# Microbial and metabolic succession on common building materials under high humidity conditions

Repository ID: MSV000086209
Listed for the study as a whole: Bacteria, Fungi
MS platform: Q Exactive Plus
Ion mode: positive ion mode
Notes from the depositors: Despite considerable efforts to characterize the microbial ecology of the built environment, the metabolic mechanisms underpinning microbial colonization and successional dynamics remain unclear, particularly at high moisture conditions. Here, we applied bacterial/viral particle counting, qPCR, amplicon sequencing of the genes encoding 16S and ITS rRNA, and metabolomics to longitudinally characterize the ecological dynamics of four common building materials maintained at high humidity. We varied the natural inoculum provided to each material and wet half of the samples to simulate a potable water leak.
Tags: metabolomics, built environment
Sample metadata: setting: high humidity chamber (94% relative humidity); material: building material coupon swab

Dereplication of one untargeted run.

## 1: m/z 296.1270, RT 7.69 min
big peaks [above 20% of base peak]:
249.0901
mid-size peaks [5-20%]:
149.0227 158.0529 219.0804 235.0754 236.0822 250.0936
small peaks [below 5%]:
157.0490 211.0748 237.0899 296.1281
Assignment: Ion formula probably C18H18NO3+.
Fragment ions: 149.0227: C8H5O3+; 219.0804: C16H11O+ (C2H7NO2 lost); 235.0754: C16H11O2+ (C2H7NO lost); 236.0822: C16H12O2+•; 249.0901: C17H13O2+ (CH5NO lost); 296.1281: precursor

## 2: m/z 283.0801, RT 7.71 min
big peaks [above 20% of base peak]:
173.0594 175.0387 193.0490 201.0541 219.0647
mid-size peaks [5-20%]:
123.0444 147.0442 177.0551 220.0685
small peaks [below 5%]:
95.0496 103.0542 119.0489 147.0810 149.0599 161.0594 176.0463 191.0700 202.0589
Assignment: C13H15O7+; most likely C13H14O7 as [M+H]+. No structure assigned.
Fragment ions: 95.0496: C6H7O+; 103.0542: C8H7+; 123.0444: C7H7O2+; 147.0442: C9H7O2+; 147.0810: C10H11O+; 161.0594: C10H9O2+; 173.0594: C11H9O2+; 175.0387: C10H7O3+; 177.0551: C10H9O3+; 193.0490: C10H9O4+ (C3H6O3 lost); 201.0541: C12H9O3+ (CH6O4 lost); 219.0647: C12H11O4+ (CH2O2 + H2O lost)

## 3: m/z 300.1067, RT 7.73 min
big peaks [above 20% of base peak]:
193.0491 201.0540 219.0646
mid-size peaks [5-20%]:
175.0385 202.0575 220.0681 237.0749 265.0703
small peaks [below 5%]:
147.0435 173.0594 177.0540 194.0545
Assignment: The ion is C13H18NO7+.
Fragment ions: 175.0385: C10H7O3+; 193.0491: C10H9O4+; 201.0540: C12H9O3+ (CH9NO4 lost); 219.0646: C12H11O4+ (CH7NO3 lost); 237.0749: C12H13O5+ (CH5NO2 lost); 265.0703: C13H13O6+ (H2O + NH3 lost)

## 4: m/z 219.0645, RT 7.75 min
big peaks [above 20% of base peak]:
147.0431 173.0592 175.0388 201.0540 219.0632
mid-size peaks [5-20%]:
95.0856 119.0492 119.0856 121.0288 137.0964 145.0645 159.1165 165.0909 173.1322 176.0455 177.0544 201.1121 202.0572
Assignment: The ion is C12H11O4+.
Fragment ions: 119.0492: C8H7O+; 119.0856: C9H11+ (C3O4 lost); 121.0288: C7H5O2+ (C5H6O2 lost); 145.0645: C10H9O+ (C2H2O3 lost); 147.0431: C9H7O2+ (C3H4O2 lost); 173.0592: C11H9O2+ (CH2O2 lost); 175.0388: C10H7O3+ (C2H4O lost); 177.0544: C10H9O3+ (C2H2O lost); 201.0540: C12H9O3+ (H2O lost); 219.0632: precursor

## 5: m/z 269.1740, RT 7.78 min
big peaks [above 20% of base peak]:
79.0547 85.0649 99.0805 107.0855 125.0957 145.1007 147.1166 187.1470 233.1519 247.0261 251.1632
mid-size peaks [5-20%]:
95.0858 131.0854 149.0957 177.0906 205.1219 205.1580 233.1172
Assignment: The ion is C15H25O4+.
Fragment ions: 79.0547: C6H7+; 85.0649: C5H9O+; 95.0858: C7H11+; 99.0805: C6H11O+; 107.0855: C8H11+; 125.0957: C8H13O+; 131.0854: C10H11+; 145.1007: C11H13+; 147.1166: C11H15+; 149.0957: C10H13O+; 187.1470: C14H19+ (CH6O4 lost); 205.1219: C13H17O2+ (C2H8O2 lost); 205.1580: C14H21O+ (CH2O2 + H2O lost); 251.1632: C15H23O3+ (H2O lost)

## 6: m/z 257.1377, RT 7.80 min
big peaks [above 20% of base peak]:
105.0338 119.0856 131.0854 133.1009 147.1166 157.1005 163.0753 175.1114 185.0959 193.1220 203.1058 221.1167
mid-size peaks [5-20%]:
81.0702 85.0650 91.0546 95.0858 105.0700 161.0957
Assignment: C13H21O5+; most likely C13H20O5 as [M+H]+. No structure assigned.
Fragment ions: 81.0702: C6H9+; 85.0650: C5H9O+; 91.0546: C7H7+; 95.0858: C7H11+; 105.0338: C7H5O+; 105.0700: C8H9+; 119.0856: C9H11+; 131.0854: C10H11+; 133.1009: C10H13+; 147.1166: C11H15+; 157.1005: C12H13+; 161.0957: C11H13O+ (C2H8O4 lost); 163.0753: C10H11O2+ (C3H10O3 lost); 175.1114: C12H15O+ (CH6O4 lost); 185.0959: C13H13O+ (H8O4 lost); 193.1220: C12H17O2+ (CH2O2 + H2O lost); 203.1058: C13H15O2+ (3 H2O lost); 221.1167: C13H17O3+ (2 H2O lost)

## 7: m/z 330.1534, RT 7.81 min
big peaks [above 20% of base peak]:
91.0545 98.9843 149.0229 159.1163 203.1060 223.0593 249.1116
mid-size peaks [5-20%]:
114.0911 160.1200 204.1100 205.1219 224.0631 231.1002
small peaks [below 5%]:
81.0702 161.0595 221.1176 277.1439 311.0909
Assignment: C15H24NO7+; most likely C15H20O7 as [M+NH4]+. No structure assigned.
Fragment ions: 91.0545: C7H7+; 149.0229: C8H5O3+; 159.1163: C12H15+; 203.1060: C13H15O2+; 205.1219: C13H17O2+; 231.1002: C14H15O3+ (CH9NO4 lost); 249.1116: C14H17O4+ (CH7NO3 lost)
Candidates for C15H20O7 [M+NH4]+, with the chance of each: Neomajucin, CC1CCC2(O)C13CC(OC(=O)C3O)C1(O)C(=O)OCC12C: 0.18; Deoxyanisatin, CC1CC(O)C2(O)C13CC(=O)OC(C3)C(C)(O)C21COC1=O: 0.03; something else: 0.79

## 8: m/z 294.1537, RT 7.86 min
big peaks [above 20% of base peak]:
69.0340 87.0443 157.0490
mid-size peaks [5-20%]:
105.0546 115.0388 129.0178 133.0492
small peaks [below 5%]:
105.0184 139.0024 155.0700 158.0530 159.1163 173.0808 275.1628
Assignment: C12H24NO7+; most likely C12H20O7 as [M+NH4]+. No structure assigned.
Fragment ions: 69.0340: C4H5O+; 87.0443: C4H7O2+; 105.0184: C3H5O4+; 105.0546: C4H9O3+; 115.0388: C5H7O3+; 129.0178: C5H5O4+; 133.0492: C5H9O4+; 155.0700: C8H11O3+; 157.0490: C7H9O4+; 173.0808: C8H13O4+
Candidates for C12H20O7 [M+NH4]+, with the chance of each: 3R-[3R-(3R-Hydroxybutyryloxy)-butyryloxy)buteric acid, CC(O)CC(=O)OC(C)CC(=O)OC(C)CC(=O)O: 0.36; 2-[3-(4-hydroxybutanoyloxy)butanoyloxy]butanoic acid, CCC(OC(=O)CC(C)OC(=O)CCCO)C(=O)O: 0.11; CCOC(=O)COC(=O)CC(C)OC(=O)CC(C)O: 0.04; something else: 0.49

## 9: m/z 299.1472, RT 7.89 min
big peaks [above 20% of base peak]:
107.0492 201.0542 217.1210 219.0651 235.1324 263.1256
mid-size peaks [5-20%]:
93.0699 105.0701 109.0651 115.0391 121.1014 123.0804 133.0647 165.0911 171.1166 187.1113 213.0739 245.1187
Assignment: C15H23O6+; most likely C15H22O6 as [M+H]+. No structure assigned.
Fragment ions: 93.0699: C7H9+; 105.0701: C8H9+; 107.0492: C7H7O+; 109.0651: C7H9O+; 115.0391: C5H7O3+; 121.1014: C9H13+; 123.0804: C8H11O+; 133.0647: C9H9O+; 165.0911: C10H13O2+; 171.1166: C13H15+; 187.1113: C13H15O+; 201.0542: C12H9O3+ (C3H14O3 lost); 217.1210: C14H17O2+ (CH6O4 lost); 219.0651: C12H11O4+ (C3H12O2 lost); 235.1324: C14H19O3+ (CH2O2 + H2O lost)

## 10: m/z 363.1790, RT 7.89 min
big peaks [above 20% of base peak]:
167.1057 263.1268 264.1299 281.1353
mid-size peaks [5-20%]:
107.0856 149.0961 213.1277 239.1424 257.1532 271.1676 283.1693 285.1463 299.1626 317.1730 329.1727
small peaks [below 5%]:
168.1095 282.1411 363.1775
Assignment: C20H27O6+; most likely C20H26O6 as [M+H]+. No structure assigned.
Fragment ions: 107.0856: C8H11+; 149.0961: C10H13O+; 167.1057: C10H15O2+; 213.1277: C15H17O+; 239.1424: C17H19O+; 257.1532: C17H21O2+; 263.1268: C15H19O4+; 271.1676: C18H23O2+ (C2H4O4 lost); 283.1693: C19H23O2+ (CH4O4 lost); 299.1626: C19H23O3+ (CH2O2 + H2O lost); 317.1730: C19H25O4+ (CH2O2 lost); 363.1775: precursor

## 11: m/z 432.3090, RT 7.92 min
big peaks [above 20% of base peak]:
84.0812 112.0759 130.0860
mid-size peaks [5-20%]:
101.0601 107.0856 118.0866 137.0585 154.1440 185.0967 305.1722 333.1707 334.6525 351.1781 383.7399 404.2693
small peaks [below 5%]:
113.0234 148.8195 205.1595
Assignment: The ion is C26H42NO4+.
Fragment ions: 84.0812: C5H10N+; 101.0601: C5H9O2+; 107.0856: C8H11+; 112.0759: C6H10NO+; 113.0234: C5H5O3+; 118.0866: C5H12NO2+; 130.0860: C6H12NO2+; 185.0967: C13H13O+
Candidates for C26H41NO4 [M+H]+, with the chance of each: CC12CCC(OC(=O)C3CCCNC3)CC1CCC1C2CCC2(C)C(C(=O)O)CCC12 (in silico): 0.10; something else: 0.90

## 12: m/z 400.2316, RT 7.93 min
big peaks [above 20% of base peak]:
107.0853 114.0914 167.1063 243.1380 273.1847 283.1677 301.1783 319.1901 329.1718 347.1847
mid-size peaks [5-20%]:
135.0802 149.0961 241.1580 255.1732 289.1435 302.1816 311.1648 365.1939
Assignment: The ion is C20H34NO7+.
Fragment ions: 107.0853: C8H11+; 135.0802: C9H11O+; 149.0961: C10H13O+; 167.1063: C10H15O2+; 241.1580: C17H21O+; 255.1732: C18H23O+; 273.1847: C18H25O2+; 283.1677: C19H23O2+; 289.1435: C17H21O4+; 301.1783: C19H25O3+ (CH9NO4 lost); 311.1648: C20H23O3+ (H11NO4 lost); 319.1901: C19H27O4+ (CH7NO3 lost); 347.1847: C20H27O5+ (2 H2O + NH3 lost); 365.1939: C20H29O6+ (H2O + NH3 lost)

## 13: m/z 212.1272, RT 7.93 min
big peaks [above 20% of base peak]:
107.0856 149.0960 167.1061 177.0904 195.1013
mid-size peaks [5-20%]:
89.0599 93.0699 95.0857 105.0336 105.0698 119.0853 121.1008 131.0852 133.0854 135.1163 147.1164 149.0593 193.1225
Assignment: C11H18NO3+; most likely C11H14O3 as [M+NH4]+. No structure assigned.
Fragment ions: 93.0699: C7H9+; 95.0857: C7H11+; 105.0336: C7H5O+; 105.0698: C8H9+; 107.0856: C8H11+; 119.0853: C9H11+ (C2H7NO3 lost); 121.1008: C9H13+ (C2H5NO3 lost); 131.0852: C10H11+ (CH7NO3 lost); 135.1163: C10H15+ (CH3NO3 lost); 149.0593: C9H9O2+ (C2H9NO lost); 149.0960: C10H13O+ (CH5NO2 lost); 167.1061: C10H15O2+ (CH3NO lost); 177.0904: C11H13O2+ (H2O + NH3 lost); 195.1013: C11H15O3+ (NH3 lost)

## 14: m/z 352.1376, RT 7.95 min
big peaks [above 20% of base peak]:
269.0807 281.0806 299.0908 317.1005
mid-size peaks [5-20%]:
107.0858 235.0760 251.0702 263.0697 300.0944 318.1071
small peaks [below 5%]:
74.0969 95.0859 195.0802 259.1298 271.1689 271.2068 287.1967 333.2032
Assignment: C17H22NO7+; most likely C17H18O7 as [M+NH4]+. No structure assigned.
Fragment ions: 95.0859: C7H11+; 107.0858: C8H11+; 195.0802: C14H11O+; 235.0760: C16H11O2+; 251.0702: C16H11O3+; 263.0697: C17H11O3+ (H11NO4 lost); 269.0807: C16H13O4+ (CH9NO3 lost); 281.0806: C17H13O4+ (H9NO3 lost); 299.0908: C17H15O5+ (2 H2O + NH3 lost); 317.1005: C17H17O6+ (H2O + NH3 lost)
Candidates for C17H18O7 [M+NH4]+, with the chance of each: bis[4-hydroxy-3,5-bis(hydroxymethyl)phenyl]methanone, O=C(c1cc(CO)c(O)c(CO)c1)c1cc(CO)c(O)c(CO)c1: 0.13; something else: 0.87

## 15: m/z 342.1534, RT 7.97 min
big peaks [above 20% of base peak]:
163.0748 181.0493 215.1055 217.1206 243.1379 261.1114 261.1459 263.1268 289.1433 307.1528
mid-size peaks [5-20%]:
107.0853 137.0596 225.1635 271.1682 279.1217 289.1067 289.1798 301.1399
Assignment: C16H24NO7+; most likely C16H20O7 as [M+NH4]+. No structure assigned.
Fragment ions: 107.0853: C8H11+; 137.0596: C8H9O2+; 163.0748: C10H11O2+; 181.0493: C9H9O4+; 215.1055: C14H15O2+; 261.1114: C15H17O4+ (CH7NO3 lost); 263.1268: C15H19O4+ (CH5NO3 lost); 279.1217: C15H19O5+ (CH5NO2 lost); 289.1067: C16H17O5+ (2 H2O + NH3 lost)

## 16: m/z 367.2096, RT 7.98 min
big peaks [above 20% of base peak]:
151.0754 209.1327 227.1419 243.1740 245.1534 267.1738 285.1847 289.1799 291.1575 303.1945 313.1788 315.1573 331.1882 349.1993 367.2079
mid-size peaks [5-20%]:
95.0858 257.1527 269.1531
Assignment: Ion formula probably C20H31O6+.
Fragment ions: 95.0858: C7H11+; 151.0754: C9H11O2+; 243.1740: C17H23O+; 245.1534: C16H21O2+; 257.1527: C17H21O2+; 267.1738: C19H23O+; 269.1531: C18H21O2+ (C2H10O4 lost); 285.1847: C19H25O2+ (CH6O4 lost); 289.1799: C18H25O3+ (C2H6O3 lost); 291.1575: C17H23O4+ (C3H8O2 lost); 303.1945: C19H27O3+ (CH2O2 + H2O lost); 313.1788: C20H25O3+ (3 H2O lost); 315.1573: C19H23O4+ (CH8O2 lost); 331.1882: C20H27O4+ (2 H2O lost); 349.1993: C20H29O5+ (H2O lost); 367.2079: precursor

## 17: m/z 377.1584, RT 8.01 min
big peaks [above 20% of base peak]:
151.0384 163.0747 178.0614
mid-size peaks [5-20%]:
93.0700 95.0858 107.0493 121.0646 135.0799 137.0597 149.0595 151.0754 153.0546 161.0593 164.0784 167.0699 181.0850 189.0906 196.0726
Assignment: The ion is C20H25O7+.
Fragment ions: 93.0700: C7H9+; 95.0858: C7H11+; 107.0493: C7H7O+; 121.0646: C8H9O+; 135.0799: C9H11O+; 137.0597: C8H9O2+; 149.0595: C9H9O2+; 151.0384: C8H7O3+; 151.0754: C9H11O2+; 153.0546: C8H9O3+; 161.0593: C10H9O2+; 163.0747: C10H11O2+; 167.0699: C9H11O3+; 178.0614: C10H10O3+•; 181.0850: C10H13O3+; 189.0906: C12H13O2+

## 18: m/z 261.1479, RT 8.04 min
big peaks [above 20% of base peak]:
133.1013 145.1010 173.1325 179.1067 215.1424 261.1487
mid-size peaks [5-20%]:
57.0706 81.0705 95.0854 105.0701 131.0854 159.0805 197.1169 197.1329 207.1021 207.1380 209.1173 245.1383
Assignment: The ion is C16H21O3+.
Fragment ions: 57.0706: C4H9+; 81.0705: C6H9+; 95.0854: C7H11+; 105.0701: C8H9+; 131.0854: C10H11+; 133.1013: C10H13+; 145.1010: C11H13+; 159.0805: C11H11O+; 173.1325: C13H17+ (C3H4O3 lost); 179.1067: C11H15O2+ (C5H6O lost); 197.1169: C11H17O3+ (C5H4 lost); 197.1329: C15H17+ (CH2O2 + H2O lost); 207.1021: C12H15O3+ (C4H6 lost); 207.1380: C13H19O2+ (C3H2O lost); 209.1173: C12H17O3+ (C4H4 lost); 215.1424: C15H19O+ (CH2O2 lost); 261.1487: precursor

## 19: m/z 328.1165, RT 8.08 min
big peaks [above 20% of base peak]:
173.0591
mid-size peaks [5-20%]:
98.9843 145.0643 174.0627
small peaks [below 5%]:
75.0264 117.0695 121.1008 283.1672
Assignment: The ion is C18H18NO5+.
Fragment ions: 145.0643: C10H9O+; 173.0591: C11H9O2+

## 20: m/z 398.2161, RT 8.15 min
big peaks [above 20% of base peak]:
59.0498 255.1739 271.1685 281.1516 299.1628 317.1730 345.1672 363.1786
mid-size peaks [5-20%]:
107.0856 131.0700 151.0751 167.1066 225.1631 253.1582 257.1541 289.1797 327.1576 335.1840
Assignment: C20H32NO7+; most likely C20H28O7 as [M+NH4]+. No structure assigned.
Fragment ions: 59.0498: C3H7O+; 107.0856: C8H11+; 131.0700: C6H11O3+; 151.0751: C9H11O2+; 167.1066: C10H15O2+; 225.1631: C17H21+; 253.1582: C18H21O+; 255.1739: C18H23O+; 257.1541: C17H21O2+; 271.1685: C18H23O2+; 289.1797: C18H25O3+; 299.1628: C19H23O3+ (CH9NO4 lost); 317.1730: C19H25O4+ (CH7NO3 lost); 327.1576: C20H23O4+ (H9NO3 lost); 335.1840: C19H27O5+ (CH5NO2 lost); 363.1786: C20H27O6+ (H2O + NH3 lost)

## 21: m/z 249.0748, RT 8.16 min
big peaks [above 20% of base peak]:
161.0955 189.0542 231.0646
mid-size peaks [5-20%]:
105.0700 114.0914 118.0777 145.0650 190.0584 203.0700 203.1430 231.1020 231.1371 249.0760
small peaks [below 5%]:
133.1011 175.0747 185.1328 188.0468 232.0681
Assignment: The ion is C13H13O5+.
Fragment ions: 105.0700: C8H9+; 118.0777: C9H10+•; 133.1011: C10H13+; 145.0650: C10H9O+; 161.0955: C11H13O+ (C2O4 lost); 175.0747: C11H11O2+ (C2H2O3 lost); 189.0542: C11H9O3+ (C2H4O2 lost); 203.0700: C12H11O3+ (CH2O2 lost); 231.0646: C13H11O4+ (H2O lost); 249.0760: precursor

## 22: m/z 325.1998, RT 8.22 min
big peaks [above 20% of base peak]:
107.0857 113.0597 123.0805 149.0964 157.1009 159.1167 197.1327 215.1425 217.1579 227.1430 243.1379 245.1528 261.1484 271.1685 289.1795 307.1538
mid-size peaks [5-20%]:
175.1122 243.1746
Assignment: The ion is C18H29O5+.
Fragment ions: 107.0857: C8H11+; 113.0597: C6H9O2+; 123.0805: C8H11O+; 149.0964: C10H13O+; 157.1009: C12H13+; 159.1167: C12H15+; 175.1122: C12H15O+; 197.1327: C15H17+; 215.1425: C15H19O+; 217.1579: C15H21O+; 227.1430: C16H19O+ (C2H10O4 lost); 243.1379: C16H19O2+ (C2H10O3 lost); 243.1746: C17H23O+ (CH6O4 lost); 245.1528: C16H21O2+ (C2H8O3 lost); 261.1484: C16H21O3+ (C2H8O2 lost); 271.1685: C18H23O2+ (3 H2O lost); 289.1795: C18H25O3+ (2 H2O lost)

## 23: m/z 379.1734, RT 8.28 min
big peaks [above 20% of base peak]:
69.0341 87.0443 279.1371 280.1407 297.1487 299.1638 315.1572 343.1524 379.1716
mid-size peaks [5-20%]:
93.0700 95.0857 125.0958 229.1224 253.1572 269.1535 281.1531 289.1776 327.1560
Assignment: C20H27O7+; most likely C20H26O7 as [M+H]+. No structure assigned.
Fragment ions: 69.0341: C4H5O+; 87.0443: C4H7O2+; 93.0700: C7H9+; 95.0857: C7H11+; 125.0958: C8H13O+; 229.1224: C15H17O2+; 253.1572: C18H21O+; 269.1535: C18H21O2+; 279.1371: C19H19O2+; 281.1531: C19H21O2+ (CH6O5 lost); 297.1487: C19H21O3+ (CH6O4 lost); 299.1638: C19H23O3+ (CH4O4 lost); 315.1572: C19H23O4+ (CH2O2 + H2O lost); 343.1524: C20H23O5+ (2 H2O lost); 379.1716: precursor

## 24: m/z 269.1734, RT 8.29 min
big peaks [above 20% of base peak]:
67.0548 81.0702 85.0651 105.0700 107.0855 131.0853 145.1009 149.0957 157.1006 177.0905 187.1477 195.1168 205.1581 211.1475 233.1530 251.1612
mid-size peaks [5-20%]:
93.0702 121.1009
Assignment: C15H25O4+; most likely C15H24O4 as [M+H]+. No structure assigned.
Fragment ions: 67.0548: C5H7+; 81.0702: C6H9+; 85.0651: C5H9O+; 93.0702: C7H9+; 105.0700: C8H9+; 107.0855: C8H11+; 121.1009: C9H13+; 131.0853: C10H11+; 145.1009: C11H13+; 149.0957: C10H13O+; 157.1006: C12H13+; 187.1477: C14H19+ (CH6O4 lost); 205.1581: C14H21O+ (CH2O2 + H2O lost); 233.1530: C15H21O2+ (2 H2O lost)

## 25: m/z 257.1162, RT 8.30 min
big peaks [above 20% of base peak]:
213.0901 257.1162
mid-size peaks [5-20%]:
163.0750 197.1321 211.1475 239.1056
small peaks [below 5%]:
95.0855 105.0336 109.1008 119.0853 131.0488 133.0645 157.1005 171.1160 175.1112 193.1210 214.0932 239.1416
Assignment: The ion is C16H17O3+.
Fragment ions: 95.0855: C7H11+; 105.0336: C7H5O+; 109.1008: C8H13+; 119.0853: C9H11+; 131.0488: C9H7O+; 133.0645: C9H9O+; 157.1005: C12H13+; 163.0750: C10H11O2+ (C6H6O lost); 171.1160: C13H15+ (C3H2O3 lost); 175.1112: C12H15O+ (C4H2O2 lost); 213.0901: C14H13O2+ (C2H4O lost); 239.1056: C16H15O2+ (H2O lost); 257.1162: precursor

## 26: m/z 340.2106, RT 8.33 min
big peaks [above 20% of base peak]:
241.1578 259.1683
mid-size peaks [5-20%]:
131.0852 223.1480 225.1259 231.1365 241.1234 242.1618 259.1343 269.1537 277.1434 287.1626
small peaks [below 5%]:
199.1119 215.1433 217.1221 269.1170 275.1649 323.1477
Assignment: C18H30NO5+; most likely C18H26O5 as [M+NH4]+. No structure assigned.
Fragment ions: 131.0852: C10H11+; 215.1433: C15H19O+; 223.1480: C17H19+; 225.1259: C16H17O+; 231.1365: C15H19O2+; 241.1578: C17H21O+ (CH9NO4 lost); 259.1683: C17H23O2+ (CH7NO3 lost); 269.1537: C18H21O2+ (H9NO3 lost); 277.1434: C16H21O4+ (C2H9NO lost); 287.1626: C18H23O3+ (2 H2O + NH3 lost)

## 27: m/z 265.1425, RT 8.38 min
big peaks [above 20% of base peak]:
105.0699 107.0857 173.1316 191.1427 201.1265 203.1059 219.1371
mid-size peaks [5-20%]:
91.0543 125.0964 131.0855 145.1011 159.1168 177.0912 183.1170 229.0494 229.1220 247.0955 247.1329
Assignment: Level 3: related to the [M+H]+ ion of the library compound, CC(C(=O)O)=C1CCC2(C)CCC(O)C(C)C2C1=O, with -H2 (-2.0157 Da). So [M+H]+ of C15H20O4. The formula is firmer than the structure.
Fragment ions: 91.0543: C7H7+; 105.0699: C8H9+; 107.0857: C8H11+; 125.0964: C8H13O+; 131.0855: C10H11+; 145.1011: C11H13+; 159.1168: C12H15+; 173.1316: C13H17+ (C2H4O4 lost); 183.1170: C14H15+ (CH6O4 lost); 191.1427: C13H19O+ (C2H2O3 lost); 201.1265: C14H17O+ (CH2O2 + H2O lost); 219.1371: C14H19O2+ (CH2O2 lost); 229.1220: C15H17O2+ (2 H2O lost); 247.1329: C15H19O3+ (H2O lost)

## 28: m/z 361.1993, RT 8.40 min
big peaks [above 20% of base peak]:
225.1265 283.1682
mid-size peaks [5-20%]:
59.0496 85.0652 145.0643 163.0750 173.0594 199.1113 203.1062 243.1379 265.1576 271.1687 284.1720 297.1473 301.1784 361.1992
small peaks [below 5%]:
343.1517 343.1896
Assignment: The ion is C21H29O5+.
Fragment ions: 59.0496: C3H7O+; 85.0652: C5H9O+; 145.0643: C10H9O+; 163.0750: C10H11O2+; 173.0594: C11H9O2+; 199.1113: C14H15O+; 203.1062: C13H15O2+; 225.1265: C16H17O+; 243.1379: C16H19O2+; 265.1576: C19H21O+ (C2H8O4 lost); 271.1687: C18H23O2+ (C3H6O3 lost); 283.1682: C19H23O2+ (C2H6O3 lost); 297.1473: C19H21O3+ (C2H8O2 lost); 301.1784: C19H25O3+ (C2H4O2 lost); 343.1896: C21H27O4+ (H2O lost); 361.1992: precursor

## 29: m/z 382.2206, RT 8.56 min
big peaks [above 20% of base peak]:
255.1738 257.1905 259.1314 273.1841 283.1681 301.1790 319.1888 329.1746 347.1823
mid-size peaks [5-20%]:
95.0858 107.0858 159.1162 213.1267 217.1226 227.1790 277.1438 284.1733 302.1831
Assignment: C20H32NO6+; most likely C20H28O6 as [M+NH4]+. No structure assigned.
Fragment ions: 95.0858: C7H11+; 107.0858: C8H11+; 159.1162: C12H15+; 217.1226: C14H17O2+; 227.1790: C17H23+; 255.1738: C18H23O+; 257.1905: C18H25O+; 273.1841: C18H25O2+; 277.1438: C16H21O4+; 283.1681: C19H23O2+ (CH9NO4 lost); 301.1790: C19H25O3+ (CH7NO3 lost); 319.1888: C19H27O4+ (CH5NO2 lost); 329.1746: C20H25O4+ (2 H2O + NH3 lost)
Candidates for C20H28O6 [M+NH4]+, with the chance of each: C=C1CC2(C=O)CC1(O)CCC2C1(C)CCCC(C)(C(=O)O)C1C(=O)O: 0.09; C=C1CCC2C(C)(C(=O)O)CCCC2(C)C1CCC(=CC(=O)O)C(=O)O: 0.04; something else: 0.87
